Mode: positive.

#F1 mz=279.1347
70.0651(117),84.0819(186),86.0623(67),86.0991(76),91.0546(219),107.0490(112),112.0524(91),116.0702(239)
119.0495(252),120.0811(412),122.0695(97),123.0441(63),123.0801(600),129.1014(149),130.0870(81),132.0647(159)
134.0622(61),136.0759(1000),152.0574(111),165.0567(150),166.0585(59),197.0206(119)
Ion C14H19N2O4+, likely [M+H]+ of C14H18N2O4; structure open. Likely class: Carboxylic acids and derivatives. Retention 1.0 min.
Assigned peaks: 70.0651: C4H8N+; 84.0819: C5H10N+; 91.0546: C7H7+; 107.0490: C7H7O+; 116.0702: C5H10NO2+; 119.0495: C8H7O+; 120.0811: C8H10N+; 123.0441: C7H7O2+; 123.0801: C8H11O+; 129.1014: C6H13N2O+; 130.0870: C6H12NO2+; 132.0647: C5H10NO3+; 134.0622: C8H8NO+; 136.0759: C8H10NO+; 165.0567: C9H9O3+
Structure candidates for C14H18N2O4 [M+H]+, most likely first: NC(Cc1ccccc1)C(=O)N1CC(O)CC1C(=O)O: 0.08; prolyltyrosine, O=C(O)C(Cc1ccc(O)cc1)NC(=O)C1CCCN1: 0.05; something else: 0.87

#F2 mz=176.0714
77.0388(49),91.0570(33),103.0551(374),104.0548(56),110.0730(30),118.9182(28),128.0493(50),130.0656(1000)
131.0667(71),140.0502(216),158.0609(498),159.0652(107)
Ion C10H10NO2+, likely [M+H]+ of C10H9NO2; structure open. Likely class: Quinolines and derivatives. Retention 1.1 min.
Assigned peaks: 77.0388: C6H5+ loss of C4H5NO2; 103.0551: C8H7+ loss of C2H3NO2; 128.0493: C9H6N+ loss of CH4O2; 130.0656: C9H8N+ loss of CH2O2; 140.0502: C10H6N+ loss of 2 H2O; 158.0609: C10H8NO+ loss of H2O
Structure candidates for C10H9NO2 [M+H]+, most likely first: 4-hydroxy-3-methyl-1H-quinolin-2-one, Cc1c(O)c2ccccc2[nH]c1=O: 0.35; 7-hydroxy-8-methyl-1H-quinolin-2-one, Cc1c(O)ccc2ccc(=O)[nH]c12: 0.03; something else: 0.62

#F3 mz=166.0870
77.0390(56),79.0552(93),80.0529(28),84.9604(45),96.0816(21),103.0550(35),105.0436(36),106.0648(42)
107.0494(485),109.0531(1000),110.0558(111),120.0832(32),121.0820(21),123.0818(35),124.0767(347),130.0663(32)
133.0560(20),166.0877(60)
Level 3: related to the [M+H]+ ion of N-(2,4-Dimethylphenyl)acetamide, CC(=O)Nc1ccc(C)cc1C, with +O -CH2 (+1.9793 Da). 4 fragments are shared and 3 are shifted. Formula C9H11NO2, [M+H]+. Treat the relationship as a lead only. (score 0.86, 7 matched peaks). Retention 1.2 min.
Assigned peaks: 79.0552: C6H7+ loss of C3H5NO2; 103.0550: C8H7+ loss of CH5NO2; 106.0648: C7H8N+ loss of C2H4O2; 107.0494: C7H7O+ loss of C2H5NO; 123.0818: C8H11O+ loss of HNCO; 124.0767: C7H10NO+ loss of C2H2O; 166.0877: C9H12NO2+ (precursor)

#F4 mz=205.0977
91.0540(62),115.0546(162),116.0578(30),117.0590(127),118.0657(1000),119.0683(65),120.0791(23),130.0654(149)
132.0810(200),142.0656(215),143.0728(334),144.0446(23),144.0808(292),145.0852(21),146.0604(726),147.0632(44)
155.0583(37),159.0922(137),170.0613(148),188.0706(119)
Neutral formula C11H12N2O2 ([M+H]+); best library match Tryptophan, SMILES NC(Cc1c[nH]c2ccccc12)C(=O)O. Belongs to Indoles and derivatives. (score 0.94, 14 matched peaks). Retention 1.2 min.
Assigned peaks: 91.0540: C7H7+; 115.0546: C9H7+ loss of C2H6N2O2; 118.0657: C8H8N+ (*c1c[nH]c2ccccc12); 130.0654: C9H8N+ indolylmethyl (quinolinium); 132.0810: C9H10N+ (*Cc1c[nH]c2ccccc12); 142.0656: C10H8N+ loss of CH5NO2; 144.0808: C10H10N+ loss of CH3NO2; 146.0604: C9H8NO+ loss of C2H5NO; 159.0922: C10H11N2+ tryptophan immonium; 170.0613: C11H8NO+ loss of H2O + NH3; 188.0706: C11H10NO2+ loss of NH3

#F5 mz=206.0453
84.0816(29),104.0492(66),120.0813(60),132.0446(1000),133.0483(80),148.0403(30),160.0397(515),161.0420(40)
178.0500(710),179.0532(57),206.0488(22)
xanthurenic acid, C10H7NO4, [M+H]+, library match (level 2). SMILES O=C(O)c1cc(=O)c2cccc(O)c2[nH]1. Belongs to Quinolines and derivatives. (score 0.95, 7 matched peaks). Retention 1.6 min.
Assigned peaks: 104.0492: C7H6N+; 132.0446: C8H6NO+ loss of C2H2O3; 160.0397: C9H6NO2+ loss of CH2O2; 178.0500: C9H8NO3+ loss of CO

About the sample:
Species: Mus musculus
MS platform: maXis
Preparation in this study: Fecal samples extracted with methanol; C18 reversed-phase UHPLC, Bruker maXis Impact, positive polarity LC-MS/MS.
Material: feces
Extract: methanol
Method: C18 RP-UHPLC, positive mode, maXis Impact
Data set: SEED Mouse Fecal
Accession: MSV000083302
